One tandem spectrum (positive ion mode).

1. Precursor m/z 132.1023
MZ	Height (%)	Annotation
86.0964	100	C5H12N+ (loss of CH2O2)
87.1004	17
88.0039	5
93.0028	4
98.0055	10
106.0140	4
115.9636	8
118.9676	4
120.0252	3
132.0998	24
Assignment: C6H14NO2+; most likely C6H13NO2 as [M+H]+. No structure assigned. Observed at 478 s.
Structure candidates for C6H13NO2 [M+H]+, most likely first: Leucine, CC(C)CC(N)C(=O)O, p=11%; Isoleucine, CCC(C)C(N)C(=O)O, p=7%; none of these, p=82%

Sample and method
Organism: Homo sapiens
Mass spectrometer: maXis
Run details: material: stool; extract: 90% ethanol; clinical group: rotavirus vaccine non-responder; cesarean delivery: No; treatment: antibiotic use: <1 week
Dataset: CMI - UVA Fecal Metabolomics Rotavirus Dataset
Tags: CMI, GNPS, Fecal, Metabolomics
